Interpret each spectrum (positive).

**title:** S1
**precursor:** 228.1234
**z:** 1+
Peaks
183.1214: 11%
182.1180: 100% C10H16NO2+ (CH2O2 lost)
140.0710: 6% C7H10NO2+ (C4H8O2 lost)
126.0553: 23% C6H8NO2+
114.0552: 5% C5H8NO2+
//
Ion C11H18NO4+, likely [M+H]+ of C11H17NO4; structure open. Estimated probability 0.99. tR 3.1 min.
Structure candidates for C11H17NO4 [M+H]+, most likely first: 2-(2,6-dioxopiperidin-1-yl)-4-methylpentanoic acid, CC(C)CC(C(=O)O)N1C(=O)CCCC1=O (15%); 2-(2,6-dioxopiperidin-1-yl)-3-methylpentanoic acid, CCC(C)C(C(=O)O)N1C(=O)CCCC1=O (14%); 2-(2,6-dioxopiperidin-1-yl)hexanoic acid, CCCCC(C(=O)O)N1C(=O)CCCC1=O (8%); other (63%)

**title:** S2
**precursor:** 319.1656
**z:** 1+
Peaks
301.1549: 14% C17H21N2O3+ (H2O lost)
274.1635: 6%
273.1599: 28% C16H21N2O2+ (CH2O2 lost)
195.0852: 4%
194.0818: 48% C10H12NO3+
167.0899: 10%
166.0865: 100% C9H12NO2+
149.0793: 8%
148.0760: 88% C9H10NO+
//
Ion C17H23N2O4+, likely [M+H]+ of C17H22N2O4; structure open. Estimated probability 0.96. tR 3.2 min.

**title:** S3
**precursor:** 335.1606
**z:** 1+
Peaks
304.1377: 10%
303.1341: 56% C16H19N2O4+ (CH4O lost)
286.1270: 11%
285.1236: 66% C16H17N2O3+ (CH6O2 lost)
259.1452: 5% C15H19N2O2+ (C2H4O3 lost)
258.1320: 16%
257.1286: 100% C15H17N2O2+ (C2H6O3 lost)
243.1130: 13% C14H15N2O2+ (C3H8O3 lost)
229.1335: 7% C14H17N2O+
//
Ion C17H23N2O5+, likely [M+H]+ of C17H22N2O5; structure open. Estimated probability 0.99. tR 3.3 min.

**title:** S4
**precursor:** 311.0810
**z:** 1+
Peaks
311.0810: 100% C12H15N4O4S+ (precursor)
245.1035: 20% C12H13N4O2+ (H2O2S lost)
218.0233: 12% C6H8N3O4S+ (C6H7N lost)
173.0588: 3%
157.0800: 5%
157.0149: 3%
156.0770: 73% C6H10N3O2+
156.0116: 65% C6H6NO2S+
155.0694: 5%
154.0613: 3% C6H8N3O2+
108.0445: 34% C6H6NO+
92.0495: 14% C6H6N+
//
C12H14N4O4S, seen as [M+H]+. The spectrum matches Sulfadimethoxine, O(C)c1cc(NS(=O)(=O)c2ccc(N)cc2)nc(OC)n1 (MSI level 2). The isomer Sulfadoxine (COc1ncnc(NS(=O)(=O)c2ccc(N)cc2)c1OC) fits about as well. tR 3.4 min.

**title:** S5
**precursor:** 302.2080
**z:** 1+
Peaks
180.1023: 31%
171.1131: 27% C8H15N2O2+
144.1214: 8%
143.1183: 100% C7H15N2O+
132.1023: 19% C6H14NO2+
124.0762: 8% C7H10NO+
86.0966: 63% C5H12N+
//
Ion C14H28N3O4+, likely [M+H]+ of C14H27N3O4; structure open. Estimated probability 0.96. tR 2.6 min.
Structure candidates for C14H27N3O4 [M+H]+, most likely first: Gly-Ile-Ile, CCC(C)C(NC(=O)C(NC(=O)CN)C(C)CC)C(=O)O (17%); Gly-Leu-Ile, CCC(C)C(NC(=O)C(CC(C)C)NC(=O)CN)C(=O)O (5%); Gly-Ile-Leu, CCC(C)C(NC(=O)CN)C(=O)NC(CC(C)C)C(=O)O (4%); other (74%)

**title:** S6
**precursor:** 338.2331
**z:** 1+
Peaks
338.2328: 69% C19H32NO4+ (precursor)
279.1594: 22% C16H23O4+ (C3H9N lost)
209.0791: 9%
149.1331: 15% C11H17+
137.0575: 5%
107.0859: 5% C8H11+
85.0286: 100% C4H5O2+
79.0545: 7% C6H7+
62.9822: 8%
60.0813: 10% C3H10N+
//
CAR 12:3, C19H31NO4, [M+H]+; acylcarnitine by its class-specific fragments. tR 3.7 min.

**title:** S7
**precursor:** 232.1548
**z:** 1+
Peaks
214.1440: 59% C11H20NO3+ (H2O lost)
208.9551: 13%
196.1340: 40% C11H18NO2+ (2 H2O lost)
193.9120: 7%
186.1127: 10% C9H16NO3+ (C2H6O lost)
132.1024: 19% C6H14NO2+
112.0395: 7% C5H6NO2+
107.0493: 17% C7H7O+
101.0236: 14% C4H5O3+
100.0396: 9% C4H6NO2+
86.0965: 74% C5H12N+
72.0811: 100% C4H10N+
62.0605: 14% C2H8NO+
55.0548: 9% C4H7+
//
Composition C11H22NO4+; not identified further. Estimated probability 0.99. tR 2.5 min.

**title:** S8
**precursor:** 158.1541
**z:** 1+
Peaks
158.1541: 100% C9H20NO+ (precursor)
103.0948: 2%
102.0915: 39% C5H12NO+ (C4H8 lost)
57.0704: 9% C4H9+
//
Ion C9H20NO+, likely [M+H]+ of C9H19NO; structure open. Estimated probability 0.97. tR 4.1 min.

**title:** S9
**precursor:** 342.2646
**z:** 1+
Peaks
342.2644: 46% C19H36NO4+ (precursor)
283.1908: 17% C16H27O4+ (C3H9N lost)
240.2324: 87% C15H30NO+
187.0370: 43%
157.0498: 8% C7H9O4+
133.0865: 8%
109.0653: 8% C7H9O+
95.0857: 8% C7H11+
90.9768: 16%
89.0598: 17%
86.0319: 9%
85.0286: 100% C4H5O2+
81.0700: 7% C6H9+
60.0813: 10% C3H10N+
//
[M+H]+ of CAR 12:1, C19H35NO4 (rule-based lipid annotation). tR 4.2 min.

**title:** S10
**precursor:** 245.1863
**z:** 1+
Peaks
245.1861: 7% C12H25N2O3+ (precursor)
147.1214: 5%
146.1179: 70% C7H16NO2+ (C5H9NO lost)
86.0966: 30% C5H12N+
73.0844: 5%
72.0811: 100% C4H10N+
55.0547: 5% C4H7+
//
Ion C12H25N2O3+, likely [M+H]+ of C12H24N2O3; structure open. Estimated probability 1.00. tR 2.6 min.

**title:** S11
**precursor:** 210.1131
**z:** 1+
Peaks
210.1128: 55% C11H16NO3+ (precursor)
192.1024: 19% C11H14NO2+ (H2O lost)
168.0770: 20%
164.1070: 24% C10H14NO+ (CH2O2 lost)
151.1120: 18% C10H15O+ (CHNO2 lost)
146.0300: 12%
125.0793: 9%
124.0760: 100% C7H10NO+ (C4H6O2 lost)
123.0807: 10% C8H11O+ (C3H5NO2 lost)
95.0857: 11% C7H11+
91.8911: 10%
89.0599: 11%
87.0442: 13% C4H7O2+
80.9481: 18%
//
Composition C11H16NO3+; not identified further. Estimated probability 0.99. tR 2.9 min.

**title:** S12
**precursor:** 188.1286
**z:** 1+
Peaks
148.0793: 6%
142.1229: 10% C8H16NO+ (CH2O2 lost)
118.0865: 53% C5H12NO2+ (C4H6O lost)
111.0806: 4% C7H11O+ (C2H7NO2 lost)
73.0844: 4%
72.0811: 100% C4H10N+
71.0495: 20% C4H7O+
//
Ion C9H18NO3+, likely [M+H]+ of C9H17NO3; structure open. Class: Carboxylic acids and derivatives. Estimated probability 0.98. tR 2.7 min.
Structure candidates for C9H17NO3 [M+H]+, most likely first: 2-(butanoylamino)pentanoic acid, CCCC(=O)NC(CCC)C(=O)O (6%); 3-methyl-2-(2-methylpropanoylamino)butanoic acid, CC(C)C(=O)NC(C(=O)O)C(C)C (6%); Val-C4:0, CCCC(=O)NC(C(=O)O)C(C)C (in silico) (4%); other (84%)

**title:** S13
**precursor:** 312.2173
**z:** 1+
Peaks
312.2164: 29% C17H30NO4+ (precursor)
253.1437: 37% C14H21O4+ (C3H9N lost)
248.9006: 13%
230.8910: 6%
180.0658: 6%
169.1225: 21% C10H17O2+
151.1119: 18% C10H15O+
114.1281: 12% C7H16N+
91.8902: 8%
90.9768: 28%
85.0286: 100% C4H5O2+
81.0700: 12% C6H9+
67.0546: 6% C5H7+
60.0812: 7% C3H10N+
//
CAR 10:2, C17H29NO4, [M+H]+; acylcarnitine by its class-specific fragments. tR 3.8 min.

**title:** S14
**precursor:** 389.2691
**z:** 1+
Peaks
371.2586: 10% C24H35O3+ (H2O lost)
354.2512: 8%
353.2482: 18% C24H33O2+ (2 H2O lost)
335.2370: 8% C24H31O+ (3 H2O lost)
307.2425: 22% C23H31+ (CH6O4 lost)
243.1382: 19% C16H19O2+
167.0342: 11% C8H7O4+
149.0236: 100% C8H5O3+
145.1013: 8% C11H13+
109.1016: 6% C8H13+
107.0856: 6% C8H11+
89.0600: 7%
71.0858: 19% C5H11+
57.0704: 11% C4H9+
//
Composition C24H37O4+; not identified further. Estimated probability 1.00. tR 4.1 min.

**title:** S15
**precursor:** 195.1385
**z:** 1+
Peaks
195.1386: 24% C12H19O2+ (precursor)
172.9781: 21%
153.9488: 17%
149.9617: 19%
137.0965: 60% C9H13O+ (C3H6O lost)
135.0444: 16%
133.0863: 13%
131.9513: 14%
121.1015: 30% C9H13+ (C3H6O2 lost)
113.9640: 14%
109.9589: 45%
89.0598: 100%
83.9299: 15%
73.0287: 18% C3H5O2+
//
Ion C12H19O2+, likely [M+H]+ of C12H18O2; structure open. Estimated probability 0.90. tR 3.6 min.

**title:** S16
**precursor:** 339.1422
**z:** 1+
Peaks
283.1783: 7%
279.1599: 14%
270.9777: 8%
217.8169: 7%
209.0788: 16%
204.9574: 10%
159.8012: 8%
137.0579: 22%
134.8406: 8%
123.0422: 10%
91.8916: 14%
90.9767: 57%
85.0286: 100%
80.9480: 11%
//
No annotation. tR 3.7 min.

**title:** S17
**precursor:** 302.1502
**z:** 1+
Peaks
302.1498: 6% C16H20N3O3+ (precursor)
286.1270: 11%
285.1235: 51% C16H17N2O3+ (NH3 lost)
239.0002: 11%
172.0756: 6%
170.0602: 26% C11H8NO+
160.0951: 9%
159.0918: 100% C10H11N2+
144.0811: 14% C10H10N+
132.0811: 19% C9H10N+
130.0655: 10%
116.0708: 23%
114.0552: 20%
70.0655: 18%
//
[M+H]+ of C16H19N3O3. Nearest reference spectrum trp-pro, NC(Cc1c[nH]c2ccccc12)C(=O)N1CCCC1C(=O)O; the fit is partial, so an isomer is as likely. tR 2.5 min.

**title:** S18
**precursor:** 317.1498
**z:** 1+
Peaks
317.1504: 8% C17H21N2O4+ (precursor)
301.1552: 18%
286.1265: 16%
285.1235: 100% C16H17N2O3+ (CH4O lost)
258.1320: 10%
257.1286: 52% C15H17N2O2+ (C2H4O2 lost)
244.1159: 4%
243.1130: 19% C14H15N2O2+ (C3H6O2 lost)
229.1345: 6% C14H17N2O+ (C3H4O3 lost)
229.0976: 6% C13H13N2O2+ (C4H8O2 lost)
212.1073: 4% C14H14NO+
99.0442: 11% C5H7O2+
91.8921: 4%
//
Ion C17H21N2O4+, likely [M+H]+ of C17H20N2O4; structure open. Estimated probability 0.94. tR 3.7 min.

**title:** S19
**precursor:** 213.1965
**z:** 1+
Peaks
213.1965: 100% C12H25N2O+ (precursor)
171.1939: 8%
170.1906: 67% C11H24N+ (HNCO lost)
121.1014: 5% C9H13+ (C3H12N2O lost)
97.1014: 17% C7H13+
95.0857: 11% C7H11+
88.0759: 17% C4H10NO+
84.9599: 8%
83.0857: 25% C6H11+
82.9451: 10%
73.0399: 65% C2H5N2O+
69.0702: 18% C5H9+
61.0401: 11%
55.0547: 12% C4H7+
//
Ion C12H25N2O+, likely [M+H]+ of C12H24N2O; structure open. Estimated probability 0.93. tR 3.9 min.
Structure candidates for C12H24N2O [M+H]+, most likely first: C=CCCCCCCCCCNC(N)=O (in silico) (20%); 5-nonyl-4,5-dihydro-1,3-oxazol-2-amine, CCCCCCCCCC1CN=C(N)O1 (5%); other (75%)

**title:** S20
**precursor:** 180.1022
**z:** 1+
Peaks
180.1022: 98% C10H14NO2+ (precursor)
157.9738: 6%
150.0917: 12% C9H12NO+ (CH2O lost)
139.9637: 8%
123.0807: 50% C8H11O+ (C2H3NO lost)
121.1015: 8% C9H13+ (CHNO2 lost)
120.0810: 7% C8H10N+ (C2H4O2 lost)
112.9670: 9%
111.9686: 31%
101.0599: 54% C5H9O2+ (C5H5N lost)
94.0652: 7% C6H8N+ (C4H6O2 lost)
83.0493: 11% C5H7O+ (C5H7NO lost)
80.0497: 100% C5H6N+
55.0548: 33% C4H7+
//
Composition C10H14NO2+; not identified further. Estimated probability 0.99. tR 3.4 min.

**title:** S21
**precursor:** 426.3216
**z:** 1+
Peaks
374.2771: 9%
373.2738: 29% C24H37O3+ (2 H2O + NH3 lost)
356.2666: 29%
355.2632: 100% C24H35O2+ (H9NO3 lost)
337.2527: 7% C24H33O+ (H11NO4 lost)
319.2422: 6%
245.1536: 7%
227.1431: 5% C16H19O+
213.1640: 9% C16H21+
199.1486: 5% C15H19+
159.1169: 7% C12H15+
147.1171: 5% C11H15+
145.1014: 5% C11H13+
107.0856: 4% C8H11+
//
[M+NH4]+, C24H40O5, CC(CCC(=O)O)C1CCC2C3C(O)CC4CC(O)CCC4(C)C3CC(O)C12C, cholic acid [level 2]. tR 4.3 min.

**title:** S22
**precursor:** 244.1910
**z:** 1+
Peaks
227.1838: 17%
226.2169: 6%
226.1804: 100% C13H24NO2+ (H2O lost)
208.1700: 14% C13H22NO+ (2 H2O lost)
198.1857: 6% C12H24NO+ (CH2O2 lost)
181.1589: 6% C12H21O+ (CH5NO2 lost)
180.1750: 30% C12H22N+ (CH2O2 + H2O lost)
163.1483: 15% C12H19+ (CH7NO3 lost)
121.1014: 6% C9H13+
107.0857: 6% C8H11+
97.1014: 5% C7H13+
95.0856: 9% C7H11+
83.0857: 7% C6H11+
81.0701: 10% C6H9+
//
Ion C13H26NO3+, likely [M+H]+ of C13H25NO3; structure open. Estimated probability 0.97. tR 3.8 min.
Structure candidates for C13H25NO3 [M+H]+, most likely first: 13-amino-13-oxotridecanoic acid, NC(=O)CCCCCCCCCCCC(=O)O (in silico) (21%); other (79%)

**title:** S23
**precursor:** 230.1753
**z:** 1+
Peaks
212.1649: 100% C12H22NO2+ (H2O lost)
208.9554: 14%
195.1386: 22% C12H19O2+ (H2O + NH3 lost)
194.1548: 11% C12H20NO+ (2 H2O lost)
177.1275: 12% C12H17O+ (2 H2O + NH3 lost)
166.1592: 17% C11H20N+ (CH2O2 + H2O lost)
149.1328: 30% C11H17+ (CH7NO3 lost)
121.1013: 9% C9H13+
109.1015: 8% C8H13+
107.0859: 16% C8H11+
97.0649: 8% C6H9O+
95.0858: 11% C7H11+
81.0702: 9% C6H9+
71.0495: 12% C4H7O+
//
Composition C12H24NO3+; not identified further. Estimated probability 0.99. tR 3.6 min.

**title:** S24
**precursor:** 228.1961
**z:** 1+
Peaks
228.1959: 15% C13H26NO2+ (precursor)
193.1591: 29% C13H21O+ (H2O + NH3 lost)
175.1485: 67% C13H19+ (2 H2O + NH3 lost)
147.1173: 16% C11H15+ (C2H11NO2 lost)
133.1016: 25% C10H13+ (C3H13NO2 lost)
119.0858: 16% C9H11+
109.1014: 63% C8H13+
97.1013: 31% C7H13+
95.0856: 100% C7H11+
83.0857: 39% C6H11+
81.0701: 41% C6H9+
69.0702: 24% C5H9+
67.0546: 28% C5H7+
55.0548: 17% C4H7+
//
Composition C13H26NO2+; not identified further. Class: Fatty Acyls. Estimated probability 1.00. tR 4.1 min.

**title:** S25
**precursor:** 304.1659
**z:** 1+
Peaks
304.1653: 12% C16H22N3O3+ (precursor)
287.1392: 12% C16H19N2O3+ (NH3 lost)
226.1188: 16%
205.0976: 53% C11H13N2O2+ (C5H9NO lost)
189.0745: 12%
188.0710: 97% C11H10NO2+
173.1288: 71% C8H17N2O2+
159.0919: 24% C10H11N2+
129.1026: 63% C6H13N2O+
87.0554: 14%
86.0966: 43% C5H12N+
84.0809: 27% C5H10N+
72.0811: 100% C4H10N+
60.0449: 43% C2H6NO+
//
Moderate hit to Val-trp, CC(C)C(N)C(=O)NC(Cc1c[nH]c2ccccc12)C(=O)O; C16H21N3O3 as [M+H]+. The formula is firmer than the structure. tR 2.4 min.

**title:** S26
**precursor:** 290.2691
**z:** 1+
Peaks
290.2691: 100% C16H36NO3+ (precursor)
271.2061: 2%
243.2509: 5%
242.2480: 32% C15H32NO+ (CH4O2 lost)
122.0814: 8% C4H12NO3+
121.1014: 2% C9H13+
118.0864: 3% C5H12NO2+
91.8914: 2%
90.9767: 3%
88.0758: 7% C4H10NO+
74.0603: 6% C3H8NO+
58.0656: 6% C3H8N+
57.0704: 4% C4H9+
56.0500: 5% C3H6N+
//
Composition C16H36NO3+; not identified further. Estimated probability 0.99. tR 4.3 min.

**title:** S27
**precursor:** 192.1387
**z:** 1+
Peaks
192.1387: 83% C12H18NO+ (precursor)
128.0195: 17%
120.0527: 8%
119.0494: 100% C8H7O+ (C4H11N lost)
110.0089: 5%
107.9600: 7%
100.0757: 6% C5H10NO+ (C7H8 lost)
//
Composition C12H18NO+; not identified further. Class: Benzene and substituted derivatives. Estimated probability 1.00. tR 4.0 min.

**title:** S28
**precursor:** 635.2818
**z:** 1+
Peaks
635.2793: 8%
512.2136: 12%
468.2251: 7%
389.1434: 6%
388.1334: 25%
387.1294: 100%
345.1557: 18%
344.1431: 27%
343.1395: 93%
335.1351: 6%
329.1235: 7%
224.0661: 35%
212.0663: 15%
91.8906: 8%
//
Not annotated. tR 3.4 min.

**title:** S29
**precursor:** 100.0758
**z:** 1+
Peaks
100.0758: 100% C5H10NO+ (precursor)
83.0493: 26% C5H7O+ (NH3 lost)
82.0653: 3% C5H8N+ (H2O lost)
79.0182: 2%
72.0811: 3% C4H10N+ (CO lost)
60.0449: 8% C2H6NO+ (C3H4 lost)
59.0609: 7%
57.0704: 27% C4H9+ (HNCO lost)
56.9653: 5%
56.0581: 2%
56.0500: 7% C3H6N+ (C2H4O lost)
55.0548: 32% C4H7+ (CH3NO lost)
//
Composition C5H10NO+; not identified further. Estimated probability 1.00. tR 3.2 min.

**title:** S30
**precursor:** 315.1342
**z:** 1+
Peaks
297.1234: 12% C17H17N2O3+ (H2O lost)
287.1390: 12% C16H19N2O3+ (CO lost)
283.1080: 11% C16H15N2O3+ (CH4O lost)
269.1278: 12%
255.1591: 20%
255.1129: 17% C15H15N2O2+ (C2H4O2 lost)
241.0970: 6% C14H13N2O2+ (C3H6O2 lost)
227.1183: 24% C14H15N2O+ (C3H4O3 lost)
157.0499: 7% C7H9O4+
153.1275: 9%
90.9768: 7%
86.0320: 5%
85.0286: 100% C4H5O2+
60.0813: 10% C3H10N+
//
Composition C17H19N2O4+; not identified further. Estimated probability 0.96. tR 3.7 min.

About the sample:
Sample origin: Homo sapiens
Mass spectrometer: Q Exactive
Study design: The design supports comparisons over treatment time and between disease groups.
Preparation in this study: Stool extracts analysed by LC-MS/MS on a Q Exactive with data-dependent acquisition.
Time: week 3
Material: feces
Clinical group: inflammatory bowel disease
Project: Untargeted Metabolomics Samples UCSD
MassIVE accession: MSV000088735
